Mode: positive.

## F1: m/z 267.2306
67.0543 587 C5H7+
69.0699 442 C5H9+ (C12H22O2 lost)
81.0698 845 C6H9+ (C11H22O2 lost)
83.0854 336 C6H11+ (C11H20O2 lost)
87.0440 999 C4H7O2+ (C13H24 lost)
93.0698 475 C7H9+ (C10H22O2 lost)
95.0854 996 C7H11+ (C10H20O2 lost)
97.1011 286 C7H13+ (C10H18O2 lost)
107.0855 378 C8H11+ (C9H20O2 lost)
109.1012 586 C8H13+ (C9H18O2 lost)
121.1011 588 C9H13+ (C8H18O2 lost)
123.1167 273 C9H15+ (C8H16O2 lost)
135.1167 398 C10H15+ (C7H16O2 lost)
149.1323 287 C11H17+ (C6H14O2 lost)
Result: Composition C17H31O2+; not identified further. (p = 1.00). RT 404 s.

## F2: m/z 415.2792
81.0699 743 C6H9+
95.0855 999 C7H11+
109.1012 802 C8H13+
119.0855 764 C9H11+
121.1010 634 C9H13+
135.1168 942 C10H15+
147.1168 516 C11H15+
149.1321 563 C11H17+
161.1323 725 C12H17+
201.1632 487 C15H21+
215.1798 853 C16H23+
279.1944 436
305.2105 599
415.2762 484
Result: Tentative: Deoxycholic acid (C24H40O4, [M+Na]+), CC(CCC(=O)O)C1CCC2C3CCC4CC(O)CCC4(C)C3CC(O)C12C, or a close isomer. Compound class: Lipids and lipid-like molecules > Steroids and steroid derivatives. RT 401 s.

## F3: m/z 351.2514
57.0702 112 C4H9+
81.0699 58 C6H9+
85.0647 121 C5H9O+
93.0701 31 C7H9+
95.0858 36 C7H11+
107.0856 30 C8H11+
151.1121 31 C10H15O+
163.1113 79 C11H15O+ (C10H20O3 lost)
165.1271 32 C11H17O+ (C10H18O3 lost)
193.1221 75 C12H17O2+ (C9H18O2 lost)
305.2471 116 C20H33O2+ (CH2O2 lost)
315.2318 30 C21H31O2+ (2 H2O lost)
333.2422 502 C21H33O3+ (H2O lost)
351.2524 999 C21H35O4+ precursor
Result: Composition C21H35O4+; not identified further. (p = 0.99). RT 411 s.

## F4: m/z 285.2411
67.0543 502 C5H7+
69.0699 692 C5H9+
81.0698 804 C6H9+
83.0854 496 C6H11+
85.0283 685
87.0440 470
95.0854 999 C7H11+ (C10H22O3 lost)
97.1011 391 C7H13+ (C10H20O3 lost)
107.0854 455 C8H11+ (C9H22O3 lost)
109.1011 722 C8H13+ (C9H20O3 lost)
113.0595 571
121.1011 581 C9H13+ (C8H20O3 lost)
135.1167 382 C10H15+ (C7H18O3 lost)
267.2314 825 C17H31O2+ (H2O lost)
Result: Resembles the [M+H]+ spectrum of FA 18:2;O (m/z 297.2424); the precursor differs by -C. So [M+H]+ of C17H32O3. The link is tentative. RT 435 s.

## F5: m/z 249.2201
57.0702 306 C4H9+ (C13H20O lost)
67.0543 318 C5H7+ (C12H22O lost)
69.0700 307 C5H9+ (C12H20O lost)
81.0334 999 C5H5O+ (C12H24 lost)
81.0698 531 C6H9+ (C11H20O lost)
83.0854 284 C6H11+ (C11H18O lost)
93.0698 361 C7H9+ (C10H20O lost)
95.0854 692 C7H11+ (C10H18O lost)
109.1012 359 C8H13+ (C9H16O lost)
119.0853 393 C9H11+ (C8H18O lost)
121.1010 270 C9H13+ (C8H16O lost)
133.1010 475 C10H13+ (C7H16O lost)
231.2101 308 C17H27+ (H2O lost)
249.2208 826 C17H29O+ precursor
Result: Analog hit: FA 18:3;O | [M+H-H2O]+ | delta -27.9949 | -CO. Ion formula C17H29O+. The link is tentative. RT 435 s.

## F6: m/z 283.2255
55.0546 42 C4H7+
67.0543 77 C5H7+
81.0698 106 C6H9+
83.0855 42 C6H11+
85.0283 115 C4H5O2+ (C13H26O lost)
87.0441 84 C4H7O2+ (C13H24O lost)
93.0698 45 C7H9+ (C10H22O3 lost)
95.0490 127 C6H7O+ (C11H24O2 lost)
95.0854 123 C7H11+ (C10H20O3 lost)
107.0854 53 C8H11+ (C9H20O3 lost)
109.1011 74 C8H13+ (C9H18O3 lost)
113.0596 999 C6H9O2+ (C11H22O lost)
121.1010 56 C9H13+ (C8H18O3 lost)
265.2158 110 C17H29O2+ (H2O lost)
Result: Composition C17H31O3+; not identified further. (p = 0.99). RT 417 s.

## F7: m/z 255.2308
57.0702 966 C4H9+ (C12H22O2 lost)
69.0699 865 C5H9+ (C11H22O2 lost)
71.0855 787 C5H11+ (C11H20O2 lost)
81.0698 606 C6H9+ (C10H22O2 lost)
83.0854 999 C6H11+ (C10H20O2 lost)
85.1011 437 C6H13+ (C10H18O2 lost)
95.0854 559 C7H11+ (C9H20O2 lost)
97.1011 716 C7H13+ (C9H18O2 lost)
107.0855 416 C8H11+ (C8H20O2 lost)
109.1010 425 C8H13+ (C8H18O2 lost)
121.1011 598 C9H13+ (C7H18O2 lost)
135.1167 739 C10H15+ (C6H16O2 lost)
149.1324 657
219.2107 486 C16H27+ (2 H2O lost)
Result: Composition C16H31O2+; not identified further. Class: Fatty Acyls. (p = 1.00). RT 417 s.

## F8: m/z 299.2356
81.0335 260 C5H5O+
81.0700 215 C6H9+
95.0851 219 C7H11+
121.1010 251 C9H13+ (C12H18O lost)
145.1013 432 C11H13+ (C10H18O lost)
171.1167 236 C13H15+ (C8H16O lost)
189.0175 217
197.1325 218 C15H17+ (C6H14O lost)
203.0693 310
211.1484 310 C16H19+ (C5H12O lost)
217.1952 476 C16H25+ (C5H6O lost)
253.1948 418 C19H25+ (C2H6O lost)
281.2256 336 C21H29+ (H2O lost)
299.2362 999 C21H31O+ precursor
Result: Composition C21H31O+; not identified further. (p = 0.98). RT 411 s.

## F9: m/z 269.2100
57.0338 37
81.0698 65 C6H9+ (C10H20O3 lost)
85.1010 86 C6H13+ (C10H16O3 lost)
95.0855 60 C7H11+ (C9H18O3 lost)
109.1011 46 C8H13+ (C8H16O3 lost)
113.0708 50
113.0961 117 C7H13O+ (C9H16O2 lost)
123.1170 43 C9H15+ (C7H14O3 lost)
141.1273 297 C9H17O+ (C7H12O2 lost)
155.1066 999 C9H15O2+ (C7H14O lost)
186.9477 43
187.0161 119
205.0269 36
223.2055 171 C15H27O+ (CH2O2 lost)
Result: Composition C16H29O3+; not identified further. (p = 0.99). RT 411 s.

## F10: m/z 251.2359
67.0543 455 C5H7+ (C12H24O lost)
69.0699 361 C5H9+ (C12H22O lost)
71.0491 270 C4H7O+ (C13H24 lost)
81.0698 889 C6H9+ (C11H22O lost)
83.0854 340 C6H11+ (C11H20O lost)
93.0698 303 C7H9+ (C10H22O lost)
95.0854 999 C7H11+ (C10H20O lost)
97.1011 267 C7H13+ (C10H18O lost)
107.0854 266 C8H11+ (C9H20O lost)
109.1011 505 C8H13+ (C9H18O lost)
121.1010 830 C9H13+ (C8H18O lost)
135.1166 608 C10H15+ (C7H16O lost)
233.2260 291 C17H29+ (H2O lost)
251.2365 509 C17H31O+ precursor
Result: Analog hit: FA 18:1 | [M+H-H2O]+ | delta -14.0157 | -CH2. Ion formula C17H31O+. RT 423 s.

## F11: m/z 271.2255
57.0702 155 C4H9+
69.0699 293 C5H9+
81.0698 219 C6H9+ (C10H22O3 lost)
83.0855 219 C6H11+ (C10H20O3 lost)
85.1011 652 C6H13+ (C10H18O3 lost)
95.0854 338 C7H11+ (C9H20O3 lost)
97.1011 300 C7H13+ (C9H18O3 lost)
107.0855 183
109.1012 212 C8H13+ (C8H18O3 lost)
111.1168 144 C8H15+ (C8H16O3 lost)
113.0960 999 C7H13O+ (C9H18O2 lost)
123.1167 155 C9H15+ (C7H16O3 lost)
133.1010 151 C10H13+ (C6H18O3 lost)
217.1949 178 C16H25+ (3 H2O lost)
Result: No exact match. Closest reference: 9,10-Dihydroxystearic acid, CCCCCCCCC(O)C(O)CCCCCCCC(=O)O ([M+H-H2O]+ 299.2581), shifted by -28.0313 (-C2H4). That gives C16H31O3+. The link is tentative. RT 431 s.

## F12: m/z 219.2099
67.0543 127 C5H7+ (C11H20 lost)
81.0698 267 C6H9+ (C10H18 lost)
93.0699 277 C7H9+ (C9H18 lost)
95.0854 281 C7H11+ (C9H16 lost)
107.0855 302 C8H11+ (C8H16 lost)
109.1012 193 C8H13+ (C8H14 lost)
121.1011 552 C9H13+ (C7H14 lost)
123.1168 153 C9H15+ (C7H12 lost)
135.1167 626 C10H15+ (C6H12 lost)
137.1324 115 C10H17+ (C6H10 lost)
149.1324 519 C11H17+ (C5H10 lost)
163.1480 339 C12H19+ (C4H8 lost)
177.1636 122 C13H21+ (C3H6 lost)
219.2105 999 C16H27+ precursor
Result: Composition C16H27+; not identified further. (p = 1.00) Possibly an in-source product of F7. RT 418 s.

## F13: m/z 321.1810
81.0697 999 C6H9+
95.0854 736 C7H11+
107.0856 301 C8H11+
109.1013 428 C8H13+
121.1009 434 C9H13+
123.1160 211 C9H15+ (C11H11NaO2 lost)
125.1083 201
133.1009 322 C10H13+ (C10H13NaO2 lost)
135.1170 299 C10H15+ (C10H11NaO2 lost)
147.1169 258 C11H15+ (C9H11NaO2 lost)
191.1799 245 C14H23+ (C6H3NaO2 lost)
192.9119 732
210.9218 395
215.9276 255
Result: Composition C20H26NaO2+; not identified further. Another ion of the same compound would help confirm this. (p = 0.98). RT 408 s.

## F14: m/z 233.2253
67.0543 274 C5H7+ (C12H22 lost)
79.0541 114 C6H7+ (C11H22 lost)
81.0698 503 C6H9+ (C11H20 lost)
93.0698 218 C7H9+ (C10H20 lost)
95.0854 533 C7H11+ (C10H18 lost)
107.0854 243 C8H11+ (C9H18 lost)
109.1011 211 C8H13+ (C9H16 lost)
121.1010 999 C9H13+ (C8H16 lost)
123.1167 96 C9H15+ (C8H14 lost)
135.1166 660 C10H15+ (C7H14 lost)
137.1323 101 C10H17+ (C7H12 lost)
149.1324 225 C11H17+ (C6H12 lost)
151.1480 84 C11H19+ (C6H10 lost)
233.2260 734 C17H29+ precursor
Result: Composition C17H29+; not identified further. (p = 1.00) Co-elutes with F10, which gives this ion as a fragment: possibly formed in the source. RT 423 s.

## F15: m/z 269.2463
67.0543 491 C5H7+
69.0700 358 C5H9+
81.0698 644 C6H9+ (C11H24O2 lost)
83.0854 343 C6H11+ (C11H22O2 lost)
87.0440 628 C4H7O2+ (C13H26 lost)
93.0699 275 C7H9+ (C10H24O2 lost)
95.0856 804 C7H11+ (C10H22O2 lost)
97.1012 322 C7H13+ (C10H20O2 lost)
107.0855 345 C8H11+ (C9H22O2 lost)
109.1012 456 C8H13+ (C9H20O2 lost)
121.1011 999 C9H13+ (C8H20O2 lost)
135.1167 664 C10H15+ (C7H18O2 lost)
149.1327 278
187.0163 524
Result: Composition C17H33O2+; not identified further. (p = 1.00). RT 428 s.

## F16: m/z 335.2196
93.0699 109
95.0857 96
109.1009 100 C8H13+
121.1009 104 C9H13+
123.1166 108 C9H15+
135.1165 113 C10H15+
201.1635 373 C15H21+ (C5H10O4 lost)
243.2109 119 C18H27+ (C2H4O4 lost)
253.1952 165 C19H25+ (CH6O4 lost)
271.2056 368 C19H27O+ (CH2O2 + H2O lost)
289.2164 142 C19H29O2+ (CH2O2 lost)
299.2001 114 C20H27O2+ (2 H2O lost)
317.2114 192 C20H29O3+ (H2O lost)
335.2184 999 C20H31O4+ precursor
Result: C20H30O4, [M+H]+: C(=O)(O)C1(C)CCCC2(C)C(=O)C3(CCC12)CC(C)(C=C)CC3O or an isomer (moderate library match). The spectrum does not separate it from 7-hydroxy-1,4a-dimethyl-9-oxo-7-propan-2-yl-2,3,4,4b,5,6,10,10a-octahydrophenanthrene-1-carboxylic acid (CC(C)C1(O)C=C2C(=O)CC3C(C)(C(=O)O)CCCC3(C)C2CC1). Compound class: Organic oxygen compounds > Organooxygen compounds. RT 404 s.

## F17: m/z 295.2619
55.0546 278 C4H7+
67.0543 580 C5H7+
69.0699 456 C5H9+
81.0698 999 C6H9+
83.0854 513 C6H11+
87.0440 650 C4H7O2+
93.0698 427 C7H9+
95.0855 853 C7H11+
97.1012 314 C7H13+ (C12H22O2 lost)
107.0854 312 C8H11+ (C11H24O2 lost)
109.1011 519 C8H13+ (C11H22O2 lost)
121.1009 524 C9H13+ (C10H22O2 lost)
133.1011 363 C10H13+ (C9H22O2 lost)
135.1169 336 C10H15+ (C9H20O2 lost)
Result: Composition C19H35O2+; not identified further. (p = 0.99). RT 447 s.

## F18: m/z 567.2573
251.1181 114 C16H15N2O+
253.1326 121 C16H17N2O+
255.1487 779 C16H19N2O+
297.1226 489 C17H17N2O3+
388.2008 219 C24H26N3O2+ (C9H9NO3 lost)
451.2123 154 C28H27N4O2+ (C5H8O3 lost)
479.2451 148
495.2761 406 C31H35N4O2+ (C2O3 lost)
503.2441 242 C32H31N4O2+ (CH2O2 + H2O lost)
507.2385 191 C31H31N4O3+ (C2H4O2 lost)
521.2543 502 C32H33N4O3+ (CH2O2 lost)
539.2639 999 C32H35N4O4+ (CO lost)
549.2491 101 C33H33N4O4+ (H2O lost)
567.2610 382 C33H35N4O5+ precursor
Result: Likely formula C33H34N4O5 ([M+H]+, ion C33H35N4O5+). Class: Tetrapyrroles and derivatives. (p = 0.96). RT 439 s.

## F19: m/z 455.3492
80.9481 56
95.0855 57 C7H11+
95.0915 42
107.0857 93 C8H11+
109.1013 67 C8H13+
163.1114 56 C11H15O+
177.1637 234 C13H21+
191.1787 55 C14H23+
203.1792 297 C15H23+
205.1585 999 C14H21O+
295.2393 53
357.1459 46
409.3474 82 C29H45O+ (CH2O2 lost)
436.9504 46
Result: Composition C30H47O3+; not identified further. Class: Prenol lipids. (p = 0.97). RT 444 s.
Possible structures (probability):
  Corosolic acid, CC1CCC2(C(=O)O)CCC3(C)C(=CCC4C5(C)CC(O)C(O)C(C)(C)C5CCC43C)C2C1C as [M+H-H2O]+: 0.30
  Maslinic acid, CC1(C)CCC2(C(=O)O)CCC3(C)C(=CCC4C5(C)CC(O)C(O)C(C)(C)C5CCC43C)C2C1 as [M+H-H2O]+: 0.20
  oleanonic acid, CC1(C)CCC2(C(=O)O)CCC3(C)C(=CCC4C5(C)CCC(=O)C(C)(C)C5CCC43C)C2C1 as [M+H]+: 0.10
  Ursonic acid, CC1CCC2(C(=O)O)CCC3(C)C(=CCC4C5(C)CCC(=O)C(C)(C)C5CCC43C)C2C1C as [M+H]+: 0.09
  other: 0.31

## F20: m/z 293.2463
67.0544 465 C5H7+
69.0700 291 C5H9+
81.0335 309 C5H5O+
81.0699 874 C6H9+
83.0856 250 C6H11+
87.0441 355 C4H7O2+
93.0698 326 C7H9+
95.0854 760 C7H11+ (C12H22O2 lost)
107.0854 208 C8H11+ (C11H22O2 lost)
109.1012 406 C8H13+ (C11H20O2 lost)
113.0597 999 C6H9O2+ (C13H24 lost)
121.1010 332 C9H13+ (C10H20O2 lost)
169.1584 526 C11H21O+ (C8H12O lost)
251.2365 273 C17H31O+ (C2H2O lost)
Result: Composition C19H33O2+; not identified further. (p = 1.00). RT 456 s.
Possible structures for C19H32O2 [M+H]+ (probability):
  1-hydroxynonadeca-2,5,10-trien-4-one, CCCCCCCCC=CCCCC=CC(=O)C=CCO: 0.08
  other: 0.92

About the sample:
Organism or sample type: Mandrillus sphinx
Mass spectrometer: Q Exactive
Material: feces
Extract: 50% methanol
Method: LC-MS/MS, Q Exactive, DDA
Dataset: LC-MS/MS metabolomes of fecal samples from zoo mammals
